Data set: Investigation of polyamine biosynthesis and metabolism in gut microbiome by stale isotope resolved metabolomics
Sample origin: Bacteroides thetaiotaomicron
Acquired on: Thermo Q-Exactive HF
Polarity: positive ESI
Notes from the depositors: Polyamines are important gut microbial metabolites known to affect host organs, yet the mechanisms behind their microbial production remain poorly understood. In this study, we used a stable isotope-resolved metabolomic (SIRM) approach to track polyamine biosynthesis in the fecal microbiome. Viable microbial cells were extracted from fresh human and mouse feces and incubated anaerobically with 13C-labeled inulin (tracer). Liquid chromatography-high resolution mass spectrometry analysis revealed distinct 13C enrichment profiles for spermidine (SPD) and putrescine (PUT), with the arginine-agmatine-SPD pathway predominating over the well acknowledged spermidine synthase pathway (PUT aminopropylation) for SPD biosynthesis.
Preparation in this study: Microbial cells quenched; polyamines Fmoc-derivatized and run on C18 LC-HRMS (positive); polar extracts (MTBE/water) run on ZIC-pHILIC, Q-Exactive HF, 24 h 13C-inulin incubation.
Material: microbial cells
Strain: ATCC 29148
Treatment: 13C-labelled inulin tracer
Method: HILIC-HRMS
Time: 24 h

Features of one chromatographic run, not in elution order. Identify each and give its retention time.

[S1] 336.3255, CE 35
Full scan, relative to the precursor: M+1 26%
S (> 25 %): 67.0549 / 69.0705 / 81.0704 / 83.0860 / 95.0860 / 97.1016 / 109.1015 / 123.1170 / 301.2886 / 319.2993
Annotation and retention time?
Likely formula C22H41NO ([M+H]+, ion C22H42NO+). Retention 3.41 min.
Peaks:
- m/z 67.0549 C5H7+
- m/z 69.0705 C5H9+
- m/z 81.0704 C6H9+
- m/z 83.0860 C6H11+
- m/z 95.0860 C7H11+
- m/z 97.1016 C7H13+
- m/z 109.1015 C8H13+
- m/z 123.1170 C9H15+
- m/z 319.2993 C22H39O+

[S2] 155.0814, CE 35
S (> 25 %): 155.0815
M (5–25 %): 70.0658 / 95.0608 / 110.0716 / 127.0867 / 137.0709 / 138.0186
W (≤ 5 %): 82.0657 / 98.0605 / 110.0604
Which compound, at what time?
The ion is C7H11N2O2+. May be an in-source fragment. Retention 4.22 min.
Peaks:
- m/z 70.0658 C4H8N+
- m/z 82.0657 C5H8N+
- m/z 95.0608 C5H7N2+
- m/z 98.0605 C5H8NO+
- m/z 110.0604 C6H8NO+
- m/z 127.0867 C6H11N2O+
- m/z 137.0709 C7H9N2O+
- m/z 155.0815 C7H11N2O2+ (precursor)

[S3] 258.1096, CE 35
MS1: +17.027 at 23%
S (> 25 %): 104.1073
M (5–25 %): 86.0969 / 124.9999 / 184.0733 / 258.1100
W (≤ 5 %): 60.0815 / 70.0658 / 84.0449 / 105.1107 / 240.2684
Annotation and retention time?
C8H20NO6P, seen as [M+H]+. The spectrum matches Glycero-3-phosphocholine, [O-]P(=O)(OCC[N+](C)(C)C)OCC(O)CO (MSI level 2). No standard was run, so an isomer is possible. (Lipids and lipid-like molecules / Glycerophospholipids). Retention 5.75 min.
Peaks:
- m/z 60.0815 C3H10N+
- m/z 86.0969 C5H12N+
- m/z 104.1073 C5H14NO+
- m/z 124.9999 C2H6O4P+
- m/z 184.0733 C5H15NO4P+
- m/z 258.1100 C8H21NO6P+ (precursor)

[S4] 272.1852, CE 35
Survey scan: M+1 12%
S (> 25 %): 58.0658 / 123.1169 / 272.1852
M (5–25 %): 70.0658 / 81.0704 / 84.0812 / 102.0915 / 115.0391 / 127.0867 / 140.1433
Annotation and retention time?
Likely formula C14H25NO4 ([M+H]+, ion C14H26NO4+). Retention 3.24 min.
Chance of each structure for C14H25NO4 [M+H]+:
- 41% CC1(C)CC(OC(=O)CCCC(=O)O)CC(C)(C)N1
- 22% COC(=O)CCC(=O)OC1CC(C)(C)NC(C)(C)C1
- 6% CC(CC(=O)OC1CC(C)(C)NC(C)(C)C1)C(=O)O
- 31% something else
Peaks:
- m/z 58.0658 C3H8N+
- m/z 70.0658 C4H8N+
- m/z 81.0704 C6H9+
- m/z 84.0812 C5H10N+
- m/z 102.0915 C5H12NO+
- m/z 115.0391 C5H7O3+
- m/z 123.1169 C9H15+
- m/z 140.1433 C9H18N+
- m/z 272.1852 C14H26NO4+ (precursor)

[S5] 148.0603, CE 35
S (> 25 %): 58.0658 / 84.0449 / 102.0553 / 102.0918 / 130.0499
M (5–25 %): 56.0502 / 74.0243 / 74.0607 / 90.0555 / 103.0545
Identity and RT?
The ion is C5H10NO4+. Likely class: Carboxylic acids and derivatives. May be an in-source fragment. Retention 5.31 min.
Peaks:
- m/z 56.0502 C3H6N+
- m/z 58.0658 C3H8N+
- m/z 74.0243 C2H4NO2+
- m/z 74.0607 C3H8NO+
- m/z 84.0449 C4H6NO+
- m/z 90.0555 C3H8NO2+
- m/z 102.0553 C4H8NO2+
- m/z 130.0499 C5H8NO3+

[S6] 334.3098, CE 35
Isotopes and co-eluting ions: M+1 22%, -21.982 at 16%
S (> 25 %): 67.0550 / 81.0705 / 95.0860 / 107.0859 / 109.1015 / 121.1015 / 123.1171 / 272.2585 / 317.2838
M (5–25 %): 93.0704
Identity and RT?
The ion is C22H40NO+. Retention 3.69 min.
Peaks:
- m/z 67.0550 C5H7+
- m/z 81.0705 C6H9+
- m/z 93.0704 C7H9+
- m/z 95.0860 C7H11+
- m/z 107.0859 C8H11+
- m/z 109.1015 C8H13+
- m/z 121.1015 C9H13+
- m/z 123.1171 C9H15+
- m/z 317.2838 C22H37O+

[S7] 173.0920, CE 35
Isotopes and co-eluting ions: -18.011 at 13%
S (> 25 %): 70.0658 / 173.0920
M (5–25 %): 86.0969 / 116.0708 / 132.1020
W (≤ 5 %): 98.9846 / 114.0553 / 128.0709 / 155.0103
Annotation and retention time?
Glycyl-L-proline, NCC(=O)N1CCCC1C(=O)O or a close isomer (C7H12N2O3, [M+H]+). Likely class: Carboxylic acids and derivatives. Retention 5.26 min.
Chance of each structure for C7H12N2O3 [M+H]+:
- 91% Glycyl-L-proline, NCC(=O)N1CCCC1C(=O)O
- 9% something else
Peaks:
- m/z 70.0658 C4H8N+
- m/z 86.0969 C5H12N+
- m/z 114.0553 C5H8NO2+
- m/z 116.0708 C5H10NO2+
- m/z 173.0920 C7H13N2O3+ (precursor)

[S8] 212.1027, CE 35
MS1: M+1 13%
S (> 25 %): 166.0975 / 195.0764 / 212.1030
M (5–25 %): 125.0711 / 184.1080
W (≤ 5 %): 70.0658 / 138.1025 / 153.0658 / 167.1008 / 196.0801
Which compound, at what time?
The ion is C9H14N3O3+. Likely class: Carboxylic acids and derivatives. Retention 4.11 min.
Peaks:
- m/z 70.0658 C4H8N+
- m/z 125.0711 C6H9N2O+
- m/z 138.1025 C7H12N3+
- m/z 153.0658 C7H9N2O2+
- m/z 166.0975 C8H12N3O+
- m/z 184.1080 C8H14N3O2+
- m/z 195.0764 C9H11N2O3+
- m/z 212.1030 C9H14N3O3+ (precursor)

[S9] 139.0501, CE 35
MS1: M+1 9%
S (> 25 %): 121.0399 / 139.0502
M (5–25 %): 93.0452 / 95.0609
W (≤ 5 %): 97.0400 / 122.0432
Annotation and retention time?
[M+H]+, C6H6N2O2, O=C(O)C=Cc1cnc[nH]1, Urocanic acid [level 2]. (Azoles). Retention 4.86 min.
Peaks:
- m/z 93.0452 C5H5N2+
- m/z 95.0609 C5H7N2+
- m/z 97.0400 C4H5N2O+
- m/z 121.0399 C6H5N2O+
- m/z 139.0502 C6H7N2O2+ (precursor)

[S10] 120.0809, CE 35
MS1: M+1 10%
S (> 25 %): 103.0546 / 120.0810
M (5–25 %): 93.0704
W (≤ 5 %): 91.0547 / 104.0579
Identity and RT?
The ion is C8H10N+. May be an in-source fragment. Retention 4.15 min.
Peaks:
- m/z 91.0547 C7H7+
- m/z 93.0704 C7H9+
- m/z 103.0546 C8H7+
- m/z 120.0810 C8H10N+ (precursor)

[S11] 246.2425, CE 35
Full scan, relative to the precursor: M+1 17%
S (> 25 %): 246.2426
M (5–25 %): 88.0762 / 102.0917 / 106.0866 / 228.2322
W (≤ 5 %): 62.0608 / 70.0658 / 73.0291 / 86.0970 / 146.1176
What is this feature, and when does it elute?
The ion is C14H32NO2+. Retention 3.90 min.
Peaks:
- m/z 73.0291 C3H5O2+
- m/z 228.2322 C14H30NO+
- m/z 246.2426 C14H32NO2+ (precursor)

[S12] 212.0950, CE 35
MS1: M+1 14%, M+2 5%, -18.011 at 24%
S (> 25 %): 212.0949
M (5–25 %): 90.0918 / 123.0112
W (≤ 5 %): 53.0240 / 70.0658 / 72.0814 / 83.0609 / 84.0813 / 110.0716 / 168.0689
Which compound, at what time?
The ion is C7H18NO4S+. Likely class: Organic sulfonic acids and derivatives. Retention 6.61 min.
Peaks:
- m/z 70.0658 C4H8N+
- m/z 72.0814 C4H10N+
- m/z 84.0813 C5H10N+
- m/z 90.0918 C4H12NO+
- m/z 123.0112 C3H7O3S+
- m/z 168.0689 C5H14NO3S+
- m/z 212.0949 C7H18NO4S+ (precursor)

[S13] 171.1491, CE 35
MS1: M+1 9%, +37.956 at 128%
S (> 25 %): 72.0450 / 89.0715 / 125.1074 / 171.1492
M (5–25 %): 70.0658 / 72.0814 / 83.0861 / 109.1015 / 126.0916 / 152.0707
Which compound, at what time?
The ion is C9H19N2O+. Retention 3.34 min.
Peaks:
- m/z 70.0658 C4H8N+
- m/z 72.0450 C3H6NO+
- m/z 72.0814 C4H10N+
- m/z 83.0861 C6H11+
- m/z 89.0715 C3H9N2O+
- m/z 109.1015 C8H13+
- m/z 125.1074 C7H13N2+
- m/z 126.0916 C7H12NO+
- m/z 171.1492 C9H19N2O+ (precursor)

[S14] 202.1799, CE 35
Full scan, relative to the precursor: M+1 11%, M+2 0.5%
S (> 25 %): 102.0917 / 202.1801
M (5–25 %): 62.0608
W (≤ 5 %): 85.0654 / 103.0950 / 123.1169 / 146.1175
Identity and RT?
4-Hydroxy-1-(2-hydroxyethyl)-2,2,6,6-tetramethylpiperidine, C11H23NO2, [M+H]+, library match (level 2). SMILES CC1(C)CC(O)CC(C)(C)N1CCO. Retention 3.36 min.
Peaks:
- m/z 62.0608 C2H8NO+
- m/z 85.0654 C5H9O+
- m/z 102.0917 C5H12NO+
- m/z 123.1169 C9H15+
- m/z 146.1175 C7H16NO2+
- m/z 202.1801 C11H24NO2+ (precursor)

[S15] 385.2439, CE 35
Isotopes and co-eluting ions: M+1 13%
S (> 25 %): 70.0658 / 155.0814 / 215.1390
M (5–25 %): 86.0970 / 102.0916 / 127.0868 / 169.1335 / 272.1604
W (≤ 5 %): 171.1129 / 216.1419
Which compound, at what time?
Likely formula C18H32N4O5 ([M+H]+, ion C18H33N4O5+). Likely class: Polypeptides. Retention 3.96 min.
Chance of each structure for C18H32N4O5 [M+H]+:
- 11% CC(C)CC(N)C(=O)NCC(=O)N1CCCC1C(=O)NC(C(=O)O)C(C)C (in silico)
- 9% CCC(C)C(N)C(=O)NCC(=O)N1CCCC1C(=O)NC(C(=O)O)C(C)C (in silico)
- 80% something else
Peaks:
- m/z 70.0658 C4H8N+
- m/z 86.0970 C5H12N+
- m/z 102.0916 C5H12NO+
- m/z 127.0868 C6H11N2O+
- m/z 155.0814 C7H11N2O2+
- m/z 169.1335 C9H17N2O+
- m/z 171.1129 C8H15N2O2+
- m/z 215.1390 C10H19N2O3+
- m/z 272.1604 C12H22N3O4+

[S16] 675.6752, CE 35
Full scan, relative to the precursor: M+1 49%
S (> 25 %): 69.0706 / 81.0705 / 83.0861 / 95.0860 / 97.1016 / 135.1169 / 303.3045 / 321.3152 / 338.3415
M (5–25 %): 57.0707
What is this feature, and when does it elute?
The ion is C44H87N2O2+. Likely class: Fatty Acyls. Retention 3.94 min.
Peaks:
- m/z 57.0707 C4H9+
- m/z 69.0706 C5H9+
- m/z 81.0705 C6H9+
- m/z 83.0861 C6H11+
- m/z 95.0860 C7H11+
- m/z 97.1016 C7H13+
- m/z 135.1169 C10H15+
- m/z 303.3045 C22H39+
- m/z 321.3152 C22H41O+
- m/z 338.3415 C22H44NO+

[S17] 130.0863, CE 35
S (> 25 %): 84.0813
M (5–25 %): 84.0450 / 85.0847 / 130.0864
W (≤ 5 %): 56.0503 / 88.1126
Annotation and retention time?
The ion is C6H12NO2+. Likely class: Carboxylic acids and derivatives. May be an in-source fragment. Retention 6.47 min.
Peaks:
- m/z 84.0450 C4H6NO+
- m/z 84.0813 C5H10N+
- m/z 130.0864 C6H12NO2+ (precursor)

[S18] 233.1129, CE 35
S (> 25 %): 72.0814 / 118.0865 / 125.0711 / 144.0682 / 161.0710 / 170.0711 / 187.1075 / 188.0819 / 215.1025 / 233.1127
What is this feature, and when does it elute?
Likely formula C9H16N2O5 ([M+H]+, ion C9H17N2O5+). Retention 6.36 min.
Peaks:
- m/z 72.0814 C4H10N+
- m/z 118.0865 C5H12NO2+
- m/z 125.0711 C6H9N2O+
- m/z 144.0682 C9H8N2+•
- m/z 161.0710 C9H9N2O+
- m/z 187.1075 C8H15N2O3+
- m/z 215.1025 C9H15N2O4+
- m/z 233.1127 C9H17N2O5+ (precursor)

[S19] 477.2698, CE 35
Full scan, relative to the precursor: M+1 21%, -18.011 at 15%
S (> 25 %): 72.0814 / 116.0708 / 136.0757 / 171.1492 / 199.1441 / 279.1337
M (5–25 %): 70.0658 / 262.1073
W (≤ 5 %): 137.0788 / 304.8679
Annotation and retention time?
Likely formula C24H36N4O6 ([M+H]+, ion C24H37N4O6+). Retention 4.00 min.
Chance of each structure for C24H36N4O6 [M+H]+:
- 22% CC(C)C(N)C(=O)NC(C(=O)NC(Cc1ccc(O)cc1)C(=O)N1CCCC1C(=O)O)C(C)C (in silico)
- 78% something else
Peaks:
- m/z 70.0658 C4H8N+
- m/z 72.0814 C4H10N+
- m/z 116.0708 C5H10NO2+
- m/z 136.0757 C8H10NO+
- m/z 171.1492 C9H19N2O+
- m/z 199.1441 C10H19N2O2+
- m/z 262.1073 C14H16NO4+
- m/z 279.1337 C14H19N2O4+

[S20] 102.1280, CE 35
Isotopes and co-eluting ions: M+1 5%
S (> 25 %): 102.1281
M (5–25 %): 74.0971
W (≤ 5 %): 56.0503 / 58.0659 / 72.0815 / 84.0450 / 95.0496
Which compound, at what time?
Likely formula C6H15N ([M+H]+, ion C6H16N+). Likely class: Organonitrogen compounds. Retention 4.57 min.
Chance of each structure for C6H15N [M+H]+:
- 44% Triethylamine, CCN(CC)CC
- 56% something else
Peaks:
- m/z 58.0659 C3H8N+
- m/z 72.0815 C4H10N+
- m/z 74.0971 C4H12N+
- m/z 102.1281 C6H16N+ (precursor)

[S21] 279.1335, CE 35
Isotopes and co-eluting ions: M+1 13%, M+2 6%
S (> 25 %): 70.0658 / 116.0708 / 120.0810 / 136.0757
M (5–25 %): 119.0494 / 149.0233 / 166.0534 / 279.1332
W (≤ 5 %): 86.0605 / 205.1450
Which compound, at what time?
[M+H]+ of C14H18N2O4. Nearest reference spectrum tyrosyl-proline, Oc1ccc(CC(N)C(=O)N2CCCC2C(=O)O)cc1; the fit is partial, so an isomer is as likely. Compound class: Carboxylic acids and derivatives. Retention 4.13 min.
Peaks:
- m/z 70.0658 C4H8N+
- m/z 116.0708 C5H10NO2+
- m/z 119.0494 C8H7O+
- m/z 120.0810 C8H10N+
- m/z 136.0757 C8H10NO+
- m/z 149.0233 C8H5O3+
- m/z 279.1332 C14H19N2O4+ (precursor)

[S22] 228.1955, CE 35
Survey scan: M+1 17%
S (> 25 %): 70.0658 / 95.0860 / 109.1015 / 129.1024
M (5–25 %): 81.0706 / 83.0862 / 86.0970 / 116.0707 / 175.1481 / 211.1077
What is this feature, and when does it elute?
The ion is C13H26NO2+. Retention 4.07 min.
Peaks:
- m/z 81.0706 C6H9+
- m/z 83.0862 C6H11+
- m/z 95.0860 C7H11+
- m/z 109.1015 C8H13+
- m/z 175.1481 C13H19+

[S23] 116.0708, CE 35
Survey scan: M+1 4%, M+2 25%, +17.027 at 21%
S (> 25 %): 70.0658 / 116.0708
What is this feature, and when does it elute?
The ion is C5H10NO2+. Likely class: Carboxylic acids and derivatives. May be an in-source fragment. Retention 5.13 min.
Peaks:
- m/z 70.0658 C4H8N+
- m/z 116.0708 C5H10NO2+ (precursor)

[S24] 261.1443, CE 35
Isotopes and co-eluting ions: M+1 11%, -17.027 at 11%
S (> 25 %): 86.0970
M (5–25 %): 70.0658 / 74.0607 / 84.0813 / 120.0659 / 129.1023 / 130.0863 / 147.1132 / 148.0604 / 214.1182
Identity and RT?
[M+H]+ of C11H20N2O5. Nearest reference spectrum Leu-Glu, C(=O)(O)C(CCC(=O)O)NC(=O)C(N)CC(C)C; the fit is partial, so an isomer is as likely. (Carboxylic acids and derivatives). Retention 6.62 min.
Peaks:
- m/z 70.0658 C4H8N+
- m/z 84.0813 C5H10N+
- m/z 86.0970 C5H12N+
- m/z 129.1023 C6H13N2O+
- m/z 130.0863 C6H12NO2+
- m/z 147.1132 C6H15N2O2+
- m/z 148.0604 C5H10NO4+

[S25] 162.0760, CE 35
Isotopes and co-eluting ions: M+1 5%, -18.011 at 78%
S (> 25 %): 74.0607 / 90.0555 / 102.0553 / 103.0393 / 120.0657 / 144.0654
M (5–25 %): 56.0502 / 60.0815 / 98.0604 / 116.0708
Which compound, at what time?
Likely formula C6H11NO4 ([M+H]+, ion C6H12NO4+). Likely class: Carboxylic acids and derivatives. Retention 4.42 min.
Chance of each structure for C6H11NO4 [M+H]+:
- 22% N-acetyl-threonine, CC(=O)NC(C(=O)O)C(C)O
- 78% something else
Peaks:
- m/z 56.0502 C3H6N+
- m/z 60.0815 C3H10N+
- m/z 74.0607 C3H8NO+
- m/z 90.0555 C3H8NO2+
- m/z 98.0604 C5H8NO+
- m/z 102.0553 C4H8NO2+
- m/z 103.0393 C4H7O3+
- m/z 116.0708 C5H10NO2+
- m/z 120.0657 C4H10NO3+
- m/z 144.0654 C6H10NO3+

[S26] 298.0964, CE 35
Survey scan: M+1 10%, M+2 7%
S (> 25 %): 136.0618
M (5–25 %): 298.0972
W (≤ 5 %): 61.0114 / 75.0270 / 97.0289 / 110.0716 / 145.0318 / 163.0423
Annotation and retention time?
Neutral formula C11H15N5O3S ([M+H]+); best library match 5'-methylthioadenosine, SMILES CSCC1OC(n2cnc3c(N)ncnc32)C(O)C1O. No standard was run, so an isomer is possible. Class: Nucleosides, nucleotides, and analogues > 5-deoxyribonucleosides. Retention 4.14 min.
Peaks:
- m/z 61.0114 C2H5S+
- m/z 75.0270 C3H7S+
- m/z 97.0289 C5H5O2+
- m/z 136.0618 C5H6N5+ protonated adenine
- m/z 145.0318 C6H9O2S+
- m/z 163.0423 C6H11O3S+ (piece *C1OC(CSC)C(O)C1O)
- m/z 298.0972 C11H16N5O3S+ (precursor)
